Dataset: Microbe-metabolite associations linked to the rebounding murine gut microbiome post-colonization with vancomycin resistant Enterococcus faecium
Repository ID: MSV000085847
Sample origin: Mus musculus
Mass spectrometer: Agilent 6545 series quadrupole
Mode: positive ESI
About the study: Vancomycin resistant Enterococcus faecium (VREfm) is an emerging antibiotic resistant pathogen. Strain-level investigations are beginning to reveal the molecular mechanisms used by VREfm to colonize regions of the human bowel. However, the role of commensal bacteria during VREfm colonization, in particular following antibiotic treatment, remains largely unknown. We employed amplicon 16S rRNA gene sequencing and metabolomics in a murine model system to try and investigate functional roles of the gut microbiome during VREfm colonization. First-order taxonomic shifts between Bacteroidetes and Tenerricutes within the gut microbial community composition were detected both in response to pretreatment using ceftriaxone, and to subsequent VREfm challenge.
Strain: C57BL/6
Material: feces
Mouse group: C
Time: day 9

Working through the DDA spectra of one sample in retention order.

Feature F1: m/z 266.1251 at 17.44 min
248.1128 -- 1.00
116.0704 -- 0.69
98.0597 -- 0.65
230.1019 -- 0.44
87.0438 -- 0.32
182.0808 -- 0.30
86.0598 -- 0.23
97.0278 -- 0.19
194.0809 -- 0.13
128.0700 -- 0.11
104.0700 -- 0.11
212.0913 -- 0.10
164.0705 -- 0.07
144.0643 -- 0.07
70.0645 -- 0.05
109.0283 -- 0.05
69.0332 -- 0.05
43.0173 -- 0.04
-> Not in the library, but it fragments like a known compound (CC(NC(C=O)C(O)C(O)C(O)CO)C(O)O) offset by +12.0000 = +C. (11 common, 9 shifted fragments) Formula C10H19NO7, [M+H]+. The scaffold is a hypothesis.
Peak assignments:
- 248.1128 C10H18NO6+ (loss of H2O)
- 230.1019 C10H16NO5+ (loss of 2 H2O)
- 212.0913 C10H14NO4+ (loss of 3 H2O)
- 194.0809 C10H12NO3+ (loss of H8O4)
- 182.0808 C9H12NO3+ (loss of CH8O4)
- 164.0705 C9H10NO2+ (loss of CH10O5)
- 144.0643 C6H10NO3+ (loss of C4H10O4)
- 128.0700 C6H10NO2+ (loss of C4H10O5)
- 116.0704 C5H10NO2+ (loss of C5H10O5)
- 109.0283 C6H5O2+ (loss of C4H15NO5)
- 104.0700 C4H10NO2+ (loss of C6H10O5)
- 98.0597 C5H8NO+ (loss of C5H12O6)
- 97.0278 C5H5O2+ (loss of C5H15NO5)
- 86.0598 C4H8NO+ (loss of C6H12O6)

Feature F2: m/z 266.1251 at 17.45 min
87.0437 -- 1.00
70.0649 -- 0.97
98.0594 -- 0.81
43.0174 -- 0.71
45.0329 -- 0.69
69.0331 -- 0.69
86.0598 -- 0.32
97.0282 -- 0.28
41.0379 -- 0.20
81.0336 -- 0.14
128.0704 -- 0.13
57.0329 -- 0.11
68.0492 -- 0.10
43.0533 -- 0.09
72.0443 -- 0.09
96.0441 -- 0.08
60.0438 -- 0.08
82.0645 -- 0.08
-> C10H20NO7+; most likely C10H19NO7 as [M+H]+. No structure assigned. Likely class: Carboxylic acids and derivatives.
Possible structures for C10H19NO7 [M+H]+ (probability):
- O=C(O)CCCNCC1(O)OCC(O)C(O)C1O, p=18%
- 1-[(3-carboxypropyl)amino]-1-deoxy-fructofuranose, O=C(O)CCCNCC1(O)OC(CO)C(O)C1O, p=17%
- other, p=65%
Peak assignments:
- 128.0704 C6H10NO2+ (loss of C4H10O5)
- 98.0594 C5H8NO+ (loss of C5H12O6)
- 97.0282 C5H5O2+ (loss of C5H15NO5)
- 96.0441 C5H6NO+ (loss of C5H14O6)
- 87.0437 C4H7O2+ (loss of C6H13NO5)
- 86.0598 C4H8NO+ (loss of C6H12O6)
- 82.0645 C5H8N+ (loss of C5H12O7)
- 81.0336 C5H5O+ (loss of C5H15NO6)
- 72.0443 C3H6NO+ (loss of C7H14O6)
- 70.0649 C4H8N+ (loss of C6H12O7)
- 69.0331 C4H5O+ (loss of C6H15NO6)
- 68.0492 C4H6N+ (loss of C6H14O7)
- 60.0438 C2H6NO+
- 57.0329 C3H5O+
- 45.0329 C2H5O+
- 43.0533 C3H7+
- 43.0174 C2H3O+
- 41.0379 C3H5+

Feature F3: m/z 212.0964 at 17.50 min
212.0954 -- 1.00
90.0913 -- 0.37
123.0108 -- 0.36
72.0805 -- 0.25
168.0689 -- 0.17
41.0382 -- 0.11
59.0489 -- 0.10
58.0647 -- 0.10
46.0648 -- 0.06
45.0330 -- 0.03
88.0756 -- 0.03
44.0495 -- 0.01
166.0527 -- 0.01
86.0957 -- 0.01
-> The ion is C7H18NO4S+.
Peak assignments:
- 212.0954 precursor
- 168.0689 C5H14NO3S+ (loss of C2H4O)
- 123.0108 C3H7O3S+ (loss of C4H11NO)
- 90.0913 C4H12NO+ (loss of C3H6O3S)
- 88.0756 C4H10NO+ (loss of C3H8O3S)
- 72.0805 C4H10N+ (loss of C3H8O4S)
- 59.0489 C3H7O+ (loss of C4H11NO3S)
- 58.0647 C3H8N+ (loss of C4H10O4S)
- 46.0648 C2H8N+ (loss of C5H10O4S)
- 45.0330 C2H5O+ (loss of C5H13NO3S)
- 41.0382 C3H5+ (loss of C4H13NO4S)

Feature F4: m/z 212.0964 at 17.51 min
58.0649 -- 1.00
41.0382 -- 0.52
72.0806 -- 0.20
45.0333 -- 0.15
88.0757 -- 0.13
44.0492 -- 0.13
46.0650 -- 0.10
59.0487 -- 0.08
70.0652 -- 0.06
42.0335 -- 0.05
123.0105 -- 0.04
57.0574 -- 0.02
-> The ion is C7H18NO4S+. Likely class: Organic sulfonic acids and derivatives.
Peak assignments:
- 123.0105 C3H7O3S+ (loss of C4H11NO)
- 88.0757 C4H10NO+ (loss of C3H8O3S)
- 72.0806 C4H10N+ (loss of C3H8O4S)
- 70.0652 C4H8N+ (loss of C3H10O4S)
- 59.0487 C3H7O+ (loss of C4H11NO3S)
- 58.0649 C3H8N+ (loss of C4H10O4S)
- 46.0650 C2H8N+ (loss of C5H10O4S)
- 45.0333 C2H5O+ (loss of C5H13NO3S)
- 44.0492 C2H6N+ (loss of C5H12O4S)
- 42.0335 C2H4N+ (loss of C5H14O4S)
- 41.0382 C3H5+ (loss of C4H13NO4S)

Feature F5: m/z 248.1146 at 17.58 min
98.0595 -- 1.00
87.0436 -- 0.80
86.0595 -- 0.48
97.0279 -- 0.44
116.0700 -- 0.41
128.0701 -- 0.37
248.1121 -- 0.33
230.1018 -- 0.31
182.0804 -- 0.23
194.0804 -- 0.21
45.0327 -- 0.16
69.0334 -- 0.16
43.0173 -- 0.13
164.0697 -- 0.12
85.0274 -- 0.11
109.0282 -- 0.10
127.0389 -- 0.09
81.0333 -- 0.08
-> The ion is C10H18NO6+.
Peak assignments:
- 248.1121 precursor
- 230.1018 C10H16NO5+ (loss of H2O)
- 194.0804 C10H12NO3+ (loss of 3 H2O)
- 182.0804 C9H12NO3+ (loss of CH6O3)
- 164.0697 C9H10NO2+ (loss of CH8O4)
- 128.0701 C6H10NO2+ (loss of C4H8O4)
- 127.0389 C6H7O3+ (loss of C4H11NO3)
- 116.0700 C5H10NO2+ (loss of C5H8O4)
- 109.0282 C6H5O2+ (loss of C4H13NO4)
- 98.0595 C5H8NO+ (loss of C5H10O5)
- 97.0279 C5H5O2+ (loss of C5H13NO4)
- 87.0436 C4H7O2+ (loss of C6H11NO4)
- 86.0595 C4H8NO+ (loss of C6H10O5)
- 85.0274 C4H5O2+ (loss of C6H13NO4)
- 81.0333 C5H5O+ (loss of C5H13NO5)
- 69.0334 C4H5O+ (loss of C6H13NO5)
- 45.0327 C2H5O+
- 43.0173 C2H3O+

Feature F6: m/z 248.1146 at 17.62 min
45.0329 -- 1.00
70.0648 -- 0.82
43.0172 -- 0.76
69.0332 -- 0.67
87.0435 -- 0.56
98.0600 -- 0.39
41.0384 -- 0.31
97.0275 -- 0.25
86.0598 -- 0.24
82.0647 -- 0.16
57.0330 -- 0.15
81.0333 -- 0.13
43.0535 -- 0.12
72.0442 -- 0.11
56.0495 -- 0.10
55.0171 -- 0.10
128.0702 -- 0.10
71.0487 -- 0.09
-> Best ion formula, uncertain: C10H18NO6+.
Peak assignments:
- 128.0702 C6H10NO2+ (loss of C4H8O4)
- 98.0600 C5H8NO+ (loss of C5H10O5)
- 97.0275 C5H5O2+ (loss of C5H13NO4)
- 87.0435 C4H7O2+ (loss of C6H11NO4)
- 86.0598 C4H8NO+ (loss of C6H10O5)
- 82.0647 C5H8N+ (loss of C5H10O6)
- 81.0333 C5H5O+ (loss of C5H13NO5)
- 72.0442 C3H6NO+ (loss of C7H12O5)
- 71.0487 C4H7O+ (loss of C6H11NO5)
- 70.0648 C4H8N+ (loss of C6H10O6)
- 69.0332 C4H5O+ (loss of C6H13NO5)
- 57.0330 C3H5O+ (loss of C7H13NO5)
- 56.0495 C3H6N+ (loss of C7H12O6)
- 55.0171 C3H3O+ (loss of C7H15NO5)
- 45.0329 C2H5O+
- 43.0535 C3H7+
- 43.0172 C2H3O+
- 41.0384 C3H5+

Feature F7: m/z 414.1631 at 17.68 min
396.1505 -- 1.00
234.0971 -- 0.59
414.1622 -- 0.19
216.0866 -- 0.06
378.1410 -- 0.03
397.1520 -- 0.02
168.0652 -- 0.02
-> C15H28NO12+; most likely C15H27NO12 as [M+H]+. No structure assigned.
Peak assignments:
- 414.1622 precursor
- 396.1505 C15H26NO11+ (loss of H2O)
- 234.0971 C9H16NO6+ (loss of C6H12O6)
- 216.0866 C9H14NO5+ (loss of C6H14O7)

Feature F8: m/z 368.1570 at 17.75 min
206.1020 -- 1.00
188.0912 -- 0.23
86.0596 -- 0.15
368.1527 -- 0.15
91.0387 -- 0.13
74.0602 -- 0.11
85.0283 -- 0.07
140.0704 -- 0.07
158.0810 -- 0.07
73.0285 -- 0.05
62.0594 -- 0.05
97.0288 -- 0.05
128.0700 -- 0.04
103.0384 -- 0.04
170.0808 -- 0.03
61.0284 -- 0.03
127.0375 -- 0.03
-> Best ion formula, uncertain: C14H26NO10+.
Peak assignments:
- 368.1527 precursor
- 206.1020 C8H16NO5+ (loss of C6H10O5)
- 188.0912 C8H14NO4+ (loss of C6H12O6)
- 158.0810 C7H12NO3+
- 140.0704 C7H10NO2+
- 128.0700 C6H10NO2+
- 103.0384 C4H7O3+
- 97.0288 C5H5O2+
- 91.0387 C3H7O3+
- 86.0596 C4H8NO+
- 85.0283 C4H5O2+
- 74.0602 C3H8NO+
- 73.0285 C3H5O2+
- 62.0594 C2H8NO+

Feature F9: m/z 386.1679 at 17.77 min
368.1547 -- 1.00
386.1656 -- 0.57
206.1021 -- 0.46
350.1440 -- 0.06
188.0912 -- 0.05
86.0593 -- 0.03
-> C14H28NO11+; most likely C14H27NO11 as [M+H]+. No structure assigned.
Possible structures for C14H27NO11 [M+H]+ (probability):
- NCCOC1C(O)OC(CO)C(OC2OC(CO)C(O)C(O)C2O)C1O, p=15%
- OCCNC1OC(CO)C(OC2OC(CO)C(O)C(O)C2O)C(O)C1O, p=3%
- other, p=82%
Peak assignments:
- 386.1656 precursor
- 368.1547 C14H26NO10+ (loss of H2O)
- 350.1440 C14H24NO9+ (loss of 2 H2O)
- 206.1021 C8H16NO5+ (loss of C6H12O6)
- 188.0912 C8H14NO4+ (loss of C6H14O7)

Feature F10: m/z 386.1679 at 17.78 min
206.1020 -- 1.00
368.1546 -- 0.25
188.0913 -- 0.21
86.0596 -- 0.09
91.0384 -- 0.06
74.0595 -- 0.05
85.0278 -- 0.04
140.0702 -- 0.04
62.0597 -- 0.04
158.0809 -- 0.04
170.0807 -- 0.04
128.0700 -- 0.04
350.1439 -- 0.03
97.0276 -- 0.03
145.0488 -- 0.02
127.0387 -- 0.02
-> The ion is C14H28NO11+.
Peak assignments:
- 368.1546 C14H26NO10+ (loss of H2O)
- 206.1020 C8H16NO5+ (loss of C6H12O6)
- 188.0913 C8H14NO4+ (loss of C6H14O7)
- 140.0702 C7H10NO2+
- 91.0384 C3H7O3+
- 86.0596 C4H8NO+
- 85.0278 C4H5O2+
- 74.0595 C3H8NO+
- 62.0597 C2H8NO+

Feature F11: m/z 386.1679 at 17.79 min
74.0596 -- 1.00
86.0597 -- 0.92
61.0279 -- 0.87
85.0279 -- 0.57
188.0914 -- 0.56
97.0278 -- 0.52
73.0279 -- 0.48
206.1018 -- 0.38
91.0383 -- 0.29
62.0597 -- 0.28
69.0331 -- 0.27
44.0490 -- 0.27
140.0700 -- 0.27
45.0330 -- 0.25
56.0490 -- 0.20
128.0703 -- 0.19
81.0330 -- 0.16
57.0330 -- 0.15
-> C14H28NO11+; most likely C14H27NO11 as [M+H]+. No structure assigned.
Possible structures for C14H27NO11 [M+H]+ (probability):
- OCCNCC1(O)OCC(O)C(OC2OC(CO)C(O)C(O)C2O)C1O (in silico), p=9%
- NCCOC1OC(COC2OC(CO)C(O)C(O)C2O)C(O)C(O)C1O, p=5%
- OCC1OC(NCCOC2OC(CO)C(O)C(O)C2O)C(O)C(O)C1O, p=4%
- OCCNC1OC(CO)C(OC2OC(CO)C(O)C(O)C2O)C(O)C1O, p=4%
- OCCNCC1(O)OCC(O)C(O)C1OC1OC(CO)C(O)C(O)C1O (in silico), p=3%
- other, p=75%
Peak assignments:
- 206.1018 C8H16NO5+ (loss of C6H12O6)
- 188.0914 C8H14NO4+ (loss of C6H14O7)
- 140.0700 C7H10NO2+
- 128.0703 C6H10NO2+
- 97.0278 C5H5O2+
- 91.0383 C3H7O3+
- 86.0597 C4H8NO+
- 85.0279 C4H5O2+
- 81.0330 C5H5O+
- 74.0596 C3H8NO+
- 73.0279 C3H5O2+
- 69.0331 C4H5O+
- 62.0597 C2H8NO+
- 61.0279 C2H5O2+
- 57.0330 C3H5O+
- 56.0490 C3H6N+
- 45.0330 C2H5O+
- 44.0490 C2H6N+

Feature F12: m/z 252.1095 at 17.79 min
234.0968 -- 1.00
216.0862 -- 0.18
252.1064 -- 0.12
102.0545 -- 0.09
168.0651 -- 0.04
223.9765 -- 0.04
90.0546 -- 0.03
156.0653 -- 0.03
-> C9H18NO7+; most likely C9H17NO7 as [M+H]+. No structure assigned. Likely class: Carboxylic acids and derivatives.
Possible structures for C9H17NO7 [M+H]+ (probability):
- N-(1-Deoxy-1-fructosyl)alanine, CC(NCC1(O)OC(CO)C(O)C1O)C(=O)O, p=11%
- N-(1-deoxy-fructopyranos-1-yl)-alanine betaine, CC(NCC1(O)OCC(O)C(O)C1O)C(=O)O, p=11%
- CC(NC(C=O)C(O)C(O)C(O)CO)C(=O)O, p=11%
- CC(NCC(=O)C(O)C(O)C(O)CO)C(=O)O, p=4%
- other, p=63%
Peak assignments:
- 252.1064 precursor
- 234.0968 C9H16NO6+ (loss of H2O)
- 216.0862 C9H14NO5+ (loss of 2 H2O)
- 102.0545 C4H8NO2+ (loss of C5H10O5)

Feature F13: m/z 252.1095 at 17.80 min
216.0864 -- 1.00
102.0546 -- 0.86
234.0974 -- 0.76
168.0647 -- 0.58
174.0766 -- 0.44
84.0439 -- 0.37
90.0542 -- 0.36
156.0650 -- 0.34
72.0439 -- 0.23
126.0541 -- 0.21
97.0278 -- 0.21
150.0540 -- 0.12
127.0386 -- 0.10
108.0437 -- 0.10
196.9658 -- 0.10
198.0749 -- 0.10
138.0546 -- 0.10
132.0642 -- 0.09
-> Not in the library, but it fragments like N-Acetyl-D-Mannosamine (CC(=O)NC(C=O)C(O)C(O)C(O)CO) offset by +30.0106 = +CH2O. 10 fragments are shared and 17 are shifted. That gives C9H17NO7 ([M+H]+). The formula is firmer than the structure.
Peak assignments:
- 234.0974 C9H16NO6+ (loss of H2O)
- 216.0864 C9H14NO5+ (loss of 2 H2O)
- 198.0749 C9H12NO4+ (loss of 3 H2O)
- 174.0766 C7H12NO4+ (loss of C2H6O3)
- 168.0647 C8H10NO3+ (loss of CH8O4)
- 156.0650 C7H10NO3+ (loss of C2H8O4)
- 150.0540 C8H8NO2+ (loss of CH10O5)
- 138.0546 C7H8NO2+ (loss of C2H10O5)
- 127.0386 C6H7O3+ (loss of C3H11NO4)
- 126.0541 C6H8NO2+ (loss of C3H10O5)
- 108.0437 C6H6NO+ (loss of C3H12O6)
- 102.0546 C4H8NO2+ (loss of C5H10O5)
- 97.0278 C5H5O2+ (loss of C4H13NO5)
- 90.0542 C3H8NO2+ (loss of C6H10O5)
- 84.0439 C4H6NO+ (loss of C5H12O6)
- 72.0439 C3H6NO+ (loss of C6H12O6)

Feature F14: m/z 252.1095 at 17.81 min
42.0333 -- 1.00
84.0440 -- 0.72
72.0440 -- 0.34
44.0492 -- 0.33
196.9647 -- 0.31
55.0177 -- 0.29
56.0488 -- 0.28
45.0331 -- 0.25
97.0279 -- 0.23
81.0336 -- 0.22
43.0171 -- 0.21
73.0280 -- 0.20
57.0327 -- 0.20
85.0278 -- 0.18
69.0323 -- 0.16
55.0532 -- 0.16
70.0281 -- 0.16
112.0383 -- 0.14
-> C9H18NO7+; most likely C9H17NO7 as [M+H]+. No structure assigned.
Peak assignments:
- 112.0383 C5H6NO2+ (loss of C4H12O5)
- 97.0279 C5H5O2+ (loss of C4H13NO5)
- 85.0278 C4H5O2+ (loss of C5H13NO5)
- 84.0440 C4H6NO+ (loss of C5H12O6)
- 81.0336 C5H5O+ (loss of C4H13NO6)
- 73.0280 C3H5O2+ (loss of C6H13NO5)
- 72.0440 C3H6NO+ (loss of C6H12O6)
- 70.0281 C3H4NO+ (loss of C6H14O6)
- 57.0327 C3H5O+ (loss of C6H13NO6)
- 56.0488 C3H6N+ (loss of C6H12O7)
- 55.0532 C4H7+ (loss of C5H11NO7)
- 55.0177 C3H3O+ (loss of C6H15NO6)
- 45.0331 C2H5O+
- 44.0492 C2H6N+
- 43.0171 C2H3O+
- 42.0333 C2H4N+

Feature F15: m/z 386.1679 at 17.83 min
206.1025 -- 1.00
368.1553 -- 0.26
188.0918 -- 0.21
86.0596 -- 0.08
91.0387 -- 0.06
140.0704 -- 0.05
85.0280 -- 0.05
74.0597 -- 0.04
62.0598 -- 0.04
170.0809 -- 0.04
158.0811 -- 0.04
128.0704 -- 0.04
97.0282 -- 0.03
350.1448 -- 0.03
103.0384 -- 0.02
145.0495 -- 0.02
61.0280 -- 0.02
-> The ion is C14H28NO11+. Likely class: Organooxygen compounds.
Peak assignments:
- 368.1553 C14H26NO10+ (loss of H2O)
- 206.1025 C8H16NO5+ (loss of C6H12O6)
- 188.0918 C8H14NO4+ (loss of C6H14O7)
- 140.0704 C7H10NO2+
- 91.0387 C3H7O3+
- 86.0596 C4H8NO+
- 85.0280 C4H5O2+
- 74.0597 C3H8NO+

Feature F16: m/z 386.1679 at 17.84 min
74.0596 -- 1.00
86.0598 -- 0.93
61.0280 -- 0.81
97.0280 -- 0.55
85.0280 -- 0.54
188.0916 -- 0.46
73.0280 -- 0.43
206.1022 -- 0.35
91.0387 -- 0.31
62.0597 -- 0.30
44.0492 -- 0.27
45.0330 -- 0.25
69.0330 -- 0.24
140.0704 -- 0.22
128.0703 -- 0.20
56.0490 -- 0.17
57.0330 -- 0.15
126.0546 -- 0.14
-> C14H28NO11+; most likely C14H27NO11 as [M+H]+. No structure assigned.
Possible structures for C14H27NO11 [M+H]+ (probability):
- OCCNCC1(O)OCC(O)C(OC2OC(CO)C(O)C(O)C2O)C1O (in silico), p=9%
- NCCOC1OC(COC2OC(CO)C(O)C(O)C2O)C(O)C(O)C1O, p=5%
- OCC1OC(NCCOC2OC(CO)C(O)C(O)C2O)C(O)C(O)C1O, p=4%
- OCCNC1OC(CO)C(OC2OC(CO)C(O)C(O)C2O)C(O)C1O, p=4%
- OCCNCC1(O)OCC(O)C(O)C1OC1OC(CO)C(O)C(O)C1O (in silico), p=3%
- other, p=75%
Peak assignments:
- 206.1022 C8H16NO5+ (loss of C6H12O6)
- 188.0916 C8H14NO4+ (loss of C6H14O7)
- 140.0704 C7H10NO2+
- 128.0703 C6H10NO2+
- 126.0546 C6H8NO2+
- 97.0280 C5H5O2+
- 91.0387 C3H7O3+
- 86.0598 C4H8NO+
- 85.0280 C4H5O2+
- 74.0596 C3H8NO+
- 73.0280 C3H5O2+
- 69.0330 C4H5O+
- 62.0597 C2H8NO+
- 61.0280 C2H5O2+
- 57.0330 C3H5O+
- 56.0490 C3H6N+
- 45.0330 C2H5O+
- 44.0492 C2H6N+

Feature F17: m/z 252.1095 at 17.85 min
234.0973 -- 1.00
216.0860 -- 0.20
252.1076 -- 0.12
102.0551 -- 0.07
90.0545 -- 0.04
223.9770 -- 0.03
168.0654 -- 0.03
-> C9H18NO7+; most likely C9H17NO7 as [M+H]+. No structure assigned. Likely class: Carboxylic acids and derivatives.
Possible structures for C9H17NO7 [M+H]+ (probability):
- N-(1-Deoxy-1-fructosyl)alanine, CC(NCC1(O)OC(CO)C(O)C1O)C(=O)O, p=11%
- N-(1-deoxy-fructopyranos-1-yl)-alanine betaine, CC(NCC1(O)OCC(O)C(O)C1O)C(=O)O, p=11%
- CC(NC(C=O)C(O)C(O)C(O)CO)C(=O)O, p=11%
- CC(NCC(=O)C(O)C(O)C(O)CO)C(=O)O, p=4%
- other, p=63%
Peak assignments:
- 252.1076 precursor
- 234.0973 C9H16NO6+ (loss of H2O)
- 216.0860 C9H14NO5+ (loss of 2 H2O)
- 102.0551 C4H8NO2+ (loss of C5H10O5)
- 90.0545 C3H8NO2+ (loss of C6H10O5)

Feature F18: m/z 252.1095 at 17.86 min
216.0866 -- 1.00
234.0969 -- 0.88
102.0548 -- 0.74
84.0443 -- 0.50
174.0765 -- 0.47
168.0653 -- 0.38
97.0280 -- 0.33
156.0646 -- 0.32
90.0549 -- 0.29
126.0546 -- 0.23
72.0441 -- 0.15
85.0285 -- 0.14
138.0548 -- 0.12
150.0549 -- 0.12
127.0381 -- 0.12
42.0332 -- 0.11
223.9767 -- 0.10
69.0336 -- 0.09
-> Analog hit: N-Acetyl-D-Mannosamine | CC(=O)NC(C=O)C(O)C(O)C(O)CO | [M+H]+ | delta +30.0106 | +CH2O. 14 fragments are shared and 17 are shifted. So [M+H]+ of C9H17NO7. Treat the relationship as a lead only.
Peak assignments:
- 234.0969 C9H16NO6+ (loss of H2O)
- 216.0866 C9H14NO5+ (loss of 2 H2O)
- 174.0765 C7H12NO4+ (loss of C2H6O3)
- 168.0653 C8H10NO3+ (loss of CH8O4)
- 156.0646 C7H10NO3+ (loss of C2H8O4)
- 150.0549 C8H8NO2+ (loss of CH10O5)
- 138.0548 C7H8NO2+ (loss of C2H10O5)
- 127.0381 C6H7O3+ (loss of C3H11NO4)
- 126.0546 C6H8NO2+ (loss of C3H10O5)
- 102.0548 C4H8NO2+ (loss of C5H10O5)
- 97.0280 C5H5O2+ (loss of C4H13NO5)
- 90.0549 C3H8NO2+ (loss of C6H10O5)
- 85.0285 C4H5O2+ (loss of C5H13NO5)
- 84.0443 C4H6NO+ (loss of C5H12O6)
- 72.0441 C3H6NO+ (loss of C6H12O6)
- 69.0336 C4H5O+ (loss of C5H13NO6)

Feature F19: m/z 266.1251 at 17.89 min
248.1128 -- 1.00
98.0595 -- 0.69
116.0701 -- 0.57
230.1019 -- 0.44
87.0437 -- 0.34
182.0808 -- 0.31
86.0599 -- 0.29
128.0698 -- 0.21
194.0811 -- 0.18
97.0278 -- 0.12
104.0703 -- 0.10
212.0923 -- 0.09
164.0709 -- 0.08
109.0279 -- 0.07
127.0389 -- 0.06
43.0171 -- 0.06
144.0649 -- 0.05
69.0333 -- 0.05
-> C10H20NO7+; most likely C10H19NO7 as [M+H]+. No structure assigned.
Possible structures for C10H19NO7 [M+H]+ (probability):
- 1-[(3-carboxypropyl)amino]-1-deoxy-fructofuranose, O=C(O)CCCNCC1(O)OC(CO)C(O)C1O, p=30%
- O=C(O)CCCNCC1(O)OCC(O)C(O)C1O, p=9%
- O=C(O)CCCNC1C(O)OC(CO)C(O)C1O, p=6%
- O=C(O)CCCNCC(=O)C(O)C(O)C(O)CO, p=4%
- O=C(O)CCCNCC1OC(O)(CO)C(O)C1O, p=3%
- other, p=48%
Peak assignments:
- 248.1128 C10H18NO6+ (loss of H2O)
- 230.1019 C10H16NO5+ (loss of 2 H2O)
- 194.0811 C10H12NO3+ (loss of H8O4)
- 182.0808 C9H12NO3+ (loss of CH8O4)
- 164.0709 C9H10NO2+ (loss of CH10O5)
- 144.0649 C6H10NO3+ (loss of C4H10O4)
- 128.0698 C6H10NO2+ (loss of C4H10O5)
- 127.0389 C6H7O3+ (loss of C4H13NO4)
- 116.0701 C5H10NO2+ (loss of C5H10O5)
- 109.0279 C6H5O2+ (loss of C4H15NO5)
- 104.0703 C4H10NO2+ (loss of C6H10O5)
- 98.0595 C5H8NO+ (loss of C5H12O6)
- 97.0278 C5H5O2+ (loss of C5H15NO5)
- 87.0437 C4H7O2+ (loss of C6H13NO5)
- 86.0599 C4H8NO+ (loss of C6H12O6)
- 69.0333 C4H5O+ (loss of C6H15NO6)
- 43.0171 C2H3O+

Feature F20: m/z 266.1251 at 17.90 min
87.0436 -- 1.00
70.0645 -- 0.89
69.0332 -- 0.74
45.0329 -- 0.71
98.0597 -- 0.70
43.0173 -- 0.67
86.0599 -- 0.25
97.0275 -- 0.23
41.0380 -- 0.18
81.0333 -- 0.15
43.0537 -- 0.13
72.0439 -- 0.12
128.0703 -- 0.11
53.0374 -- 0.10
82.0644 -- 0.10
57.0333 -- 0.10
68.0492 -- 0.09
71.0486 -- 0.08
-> The ion is C10H20NO7+. Likely class: Carboxylic acids and derivatives.
Peak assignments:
- 128.0703 C6H10NO2+ (loss of C4H10O5)
- 98.0597 C5H8NO+ (loss of C5H12O6)
- 97.0275 C5H5O2+ (loss of C5H15NO5)
- 87.0436 C4H7O2+ (loss of C6H13NO5)
- 86.0599 C4H8NO+ (loss of C6H12O6)
- 82.0644 C5H8N+ (loss of C5H12O7)
- 81.0333 C5H5O+ (loss of C5H15NO6)
- 72.0439 C3H6NO+ (loss of C7H14O6)
- 71.0486 C4H7O+ (loss of C6H13NO6)
- 70.0645 C4H8N+ (loss of C6H12O7)
- 69.0332 C4H5O+ (loss of C6H15NO6)
- 68.0492 C4H6N+ (loss of C6H14O7)
- 57.0333 C3H5O+
- 45.0329 C2H5O+
- 43.0537 C3H7+
- 43.0173 C2H3O+
- 41.0380 C3H5+

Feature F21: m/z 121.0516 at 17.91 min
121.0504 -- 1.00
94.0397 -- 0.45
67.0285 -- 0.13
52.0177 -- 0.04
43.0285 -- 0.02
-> Level 2: Purine | C5H4N4 | [M+H]+ | c1ncc2nc[nH]c2n1. Compound class: Imidazopyrimidines.
Peak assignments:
- 121.0504 precursor
- 94.0397 C4H4N3+ (loss of HCN)
- 67.0285 C3H3N2+ (loss of C2H2N2)
- 52.0177 C3H2N+ (loss of C2H3N3)

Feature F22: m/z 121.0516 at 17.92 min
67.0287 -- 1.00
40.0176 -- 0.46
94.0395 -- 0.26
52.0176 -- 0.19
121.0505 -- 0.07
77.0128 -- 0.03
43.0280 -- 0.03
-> Neutral formula C5H4N4 ([M+H]+); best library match Purine, SMILES c1ncc2nc[nH]c2n1. Belongs to Organoheterocyclic compounds / Imidazopyrimidines.
Peak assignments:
- 121.0505 precursor
- 94.0395 C4H4N3+ (loss of HCN)
- 67.0287 C3H3N2+ (loss of C2H2N2)
- 52.0176 C3H2N+ (loss of C2H3N3)
- 40.0176 C2H2N+ (loss of C3H3N3)

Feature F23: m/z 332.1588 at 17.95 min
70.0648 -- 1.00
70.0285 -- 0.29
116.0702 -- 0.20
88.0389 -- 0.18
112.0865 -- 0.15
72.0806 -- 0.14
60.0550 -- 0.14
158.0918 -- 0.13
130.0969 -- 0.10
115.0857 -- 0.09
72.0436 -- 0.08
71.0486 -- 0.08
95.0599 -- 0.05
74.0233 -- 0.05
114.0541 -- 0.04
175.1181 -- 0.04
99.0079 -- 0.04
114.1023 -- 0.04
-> C12H22N5O6+; most likely C12H21N5O6 as [M+H]+. No structure assigned.
Peak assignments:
- 158.0918 C6H12N3O2+ (loss of C6H10N2O4)
- 130.0969 C5H12N3O+
- 116.0702 C5H10NO2+
- 115.0857 C5H11N2O+
- 114.0541 C5H8NO2+
- 112.0865 C5H10N3+
- 95.0599 C5H7N2+
- 88.0389 C3H6NO2+
- 74.0233 C2H4NO2+
- 72.0806 C4H10N+
- 72.0436 C3H6NO+
- 71.0486 C4H7O+
- 70.0648 C4H8N+
- 70.0285 C3H4NO+

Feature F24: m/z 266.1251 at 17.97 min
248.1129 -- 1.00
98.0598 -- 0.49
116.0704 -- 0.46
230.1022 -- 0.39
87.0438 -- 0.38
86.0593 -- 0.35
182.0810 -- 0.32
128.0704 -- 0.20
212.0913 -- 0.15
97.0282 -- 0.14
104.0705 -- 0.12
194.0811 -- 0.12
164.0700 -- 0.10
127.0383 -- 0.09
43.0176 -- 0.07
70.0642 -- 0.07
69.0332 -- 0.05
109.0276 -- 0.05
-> C10H20NO7+; most likely C10H19NO7 as [M+H]+. No structure assigned.
Possible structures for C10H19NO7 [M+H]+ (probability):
- 1-[(3-carboxypropyl)amino]-1-deoxy-fructofuranose, O=C(O)CCCNCC1(O)OC(CO)C(O)C1O, p=30%
- O=C(O)CCCNCC1(O)OCC(O)C(O)C1O, p=9%
- O=C(O)CCCNC1C(O)OC(CO)C(O)C1O, p=6%
- O=C(O)CCCNCC(=O)C(O)C(O)C(O)CO, p=4%
- O=C(O)CCCNCC1OC(O)(CO)C(O)C1O, p=3%
- other, p=48%
Peak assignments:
- 248.1129 C10H18NO6+ (loss of H2O)
- 230.1022 C10H16NO5+ (loss of 2 H2O)
- 212.0913 C10H14NO4+ (loss of 3 H2O)
- 194.0811 C10H12NO3+ (loss of H8O4)
- 182.0810 C9H12NO3+ (loss of CH8O4)
- 164.0700 C9H10NO2+ (loss of CH10O5)
- 128.0704 C6H10NO2+ (loss of C4H10O5)
- 127.0383 C6H7O3+ (loss of C4H13NO4)
- 116.0704 C5H10NO2+ (loss of C5H10O5)
- 109.0276 C6H5O2+ (loss of C4H15NO5)
- 104.0705 C4H10NO2+ (loss of C6H10O5)
- 98.0598 C5H8NO+ (loss of C5H12O6)
- 97.0282 C5H5O2+ (loss of C5H15NO5)
- 87.0438 C4H7O2+ (loss of C6H13NO5)
- 86.0593 C4H8NO+ (loss of C6H12O6)
- 70.0642 C4H8N+ (loss of C6H12O7)
- 69.0332 C4H5O+ (loss of C6H15NO6)
- 43.0176 C2H3O+

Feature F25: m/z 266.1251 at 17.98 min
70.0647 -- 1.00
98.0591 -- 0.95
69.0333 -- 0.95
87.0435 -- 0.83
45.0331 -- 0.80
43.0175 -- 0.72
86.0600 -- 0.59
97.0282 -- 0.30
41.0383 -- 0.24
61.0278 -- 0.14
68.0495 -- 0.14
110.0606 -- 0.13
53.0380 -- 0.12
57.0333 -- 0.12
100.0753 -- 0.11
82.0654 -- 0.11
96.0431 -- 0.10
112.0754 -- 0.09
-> C10H20NO7+; most likely C10H19NO7 as [M+H]+. No structure assigned. Likely class: Carboxylic acids and derivatives.
Possible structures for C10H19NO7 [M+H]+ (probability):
- O=C(O)CCCNCC1(O)OCC(O)C(O)C1O, p=18%
- 1-[(3-carboxypropyl)amino]-1-deoxy-fructofuranose, O=C(O)CCCNCC1(O)OC(CO)C(O)C1O, p=17%
- other, p=65%
Peak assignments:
- 112.0754 C6H10NO+ (loss of C4H10O6)
- 110.0606 C6H8NO+ (loss of C4H12O6)
- 100.0753 C5H10NO+ (loss of C5H10O6)
- 98.0591 C5H8NO+ (loss of C5H12O6)
- 97.0282 C5H5O2+ (loss of C5H15NO5)
- 87.0435 C4H7O2+ (loss of C6H13NO5)
- 86.0600 C4H8NO+ (loss of C6H12O6)
- 82.0654 C5H8N+ (loss of C5H12O7)
- 70.0647 C4H8N+ (loss of C6H12O7)
- 69.0333 C4H5O+ (loss of C6H15NO6)
- 68.0495 C4H6N+ (loss of C6H14O7)
- 61.0278 C2H5O2+
- 57.0333 C3H5O+
- 53.0380 C4H5+
- 45.0331 C2H5O+
- 43.0175 C2H3O+
- 41.0383 C3H5+

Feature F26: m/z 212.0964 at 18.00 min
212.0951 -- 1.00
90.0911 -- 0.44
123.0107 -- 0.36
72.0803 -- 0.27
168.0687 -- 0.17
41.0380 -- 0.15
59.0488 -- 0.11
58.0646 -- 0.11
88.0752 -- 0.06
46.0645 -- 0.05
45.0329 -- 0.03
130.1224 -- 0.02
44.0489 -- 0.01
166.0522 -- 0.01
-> The ion is C7H18NO4S+.
Peak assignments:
- 212.0951 precursor
- 168.0687 C5H14NO3S+ (loss of C2H4O)
- 123.0107 C3H7O3S+ (loss of C4H11NO)
- 90.0911 C4H12NO+ (loss of C3H6O3S)
- 88.0752 C4H10NO+ (loss of C3H8O3S)
- 72.0803 C4H10N+ (loss of C3H8O4S)
- 59.0488 C3H7O+ (loss of C4H11NO3S)
- 58.0646 C3H8N+ (loss of C4H10O4S)
- 46.0645 C2H8N+ (loss of C5H10O4S)
- 45.0329 C2H5O+ (loss of C5H13NO3S)
- 41.0380 C3H5+ (loss of C4H13NO4S)

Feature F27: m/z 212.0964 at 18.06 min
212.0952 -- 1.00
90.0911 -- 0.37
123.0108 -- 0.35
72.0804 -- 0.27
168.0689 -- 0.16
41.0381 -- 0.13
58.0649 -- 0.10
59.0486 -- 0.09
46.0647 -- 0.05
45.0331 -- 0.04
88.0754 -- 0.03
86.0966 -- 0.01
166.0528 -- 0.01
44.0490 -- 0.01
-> The ion is C7H18NO4S+. Likely class: Organic sulfonic acids and derivatives.
Peak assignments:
- 212.0952 precursor
- 168.0689 C5H14NO3S+ (loss of C2H4O)
- 123.0108 C3H7O3S+ (loss of C4H11NO)
- 90.0911 C4H12NO+ (loss of C3H6O3S)
- 88.0754 C4H10NO+ (loss of C3H8O3S)
- 72.0804 C4H10N+ (loss of C3H8O4S)
- 59.0486 C3H7O+ (loss of C4H11NO3S)
- 58.0649 C3H8N+ (loss of C4H10O4S)
- 46.0647 C2H8N+ (loss of C5H10O4S)
- 45.0331 C2H5O+ (loss of C5H13NO3S)
- 41.0381 C3H5+ (loss of C4H13NO4S)

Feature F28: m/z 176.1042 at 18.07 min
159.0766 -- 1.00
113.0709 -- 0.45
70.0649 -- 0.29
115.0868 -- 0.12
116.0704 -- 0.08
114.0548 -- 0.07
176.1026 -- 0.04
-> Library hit: Citrulline; C6H13N3O3; [M+H]+; NC(=O)NCCCC(N)C(=O)O. (Carboxylic acids and derivatives).
Peak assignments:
- 176.1026 precursor
- 159.0766 C6H11N2O3+ (loss of NH3)
- 116.0704 C5H10NO2+ (piece *CCCC(N)C(=O)O)
- 115.0868 C5H11N2O+ (loss of CH3NO2)
- 114.0548 C5H8NO2+ (loss of CH6N2O)
- 113.0709 C5H9N2O+ (loss of CH5NO2)
- 70.0649 C4H8N+ (loss of C2H6N2O3)

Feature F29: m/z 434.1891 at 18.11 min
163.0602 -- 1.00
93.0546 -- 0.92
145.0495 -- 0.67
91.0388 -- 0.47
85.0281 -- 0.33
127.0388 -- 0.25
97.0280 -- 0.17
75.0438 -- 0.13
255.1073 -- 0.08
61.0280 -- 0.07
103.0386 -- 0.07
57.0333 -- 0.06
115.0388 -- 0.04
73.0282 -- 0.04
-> C15H32NO13+; most likely C15H28O13 as [M+NH4]+. No structure assigned.
Possible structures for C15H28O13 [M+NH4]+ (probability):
- OCC(O)COC1OC(COC2OC(CO)C(O)C(O)C2O)C(O)C(O)C1O, p=9%
- OCC1OC(OCC(O)COC2OC(CO)C(O)C(O)C2O)C(O)C(O)C1O, p=5%
- 2-(D-glucopyranosyloxy)-3-hydroxypropyl D-galactopyranoside, OCC(COC1OC(CO)C(O)C(O)C1O)OC1OC(CO)C(O)C(O)C1O, p=4%
- other, p=82%
Peak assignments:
- 255.1073 C9H19O8+ (loss of C6H13NO5)
- 163.0602 C6H11O5+
- 145.0495 C6H9O4+
- 127.0388 C6H7O3+
- 115.0388 C5H7O3+
- 103.0386 C4H7O3+
- 97.0280 C5H5O2+
- 93.0546 C3H9O3+
- 91.0388 C3H7O3+
- 85.0281 C4H5O2+
- 75.0438 C3H7O2+
- 73.0282 C3H5O2+
- 61.0280 C2H5O2+
- 57.0333 C3H5O+
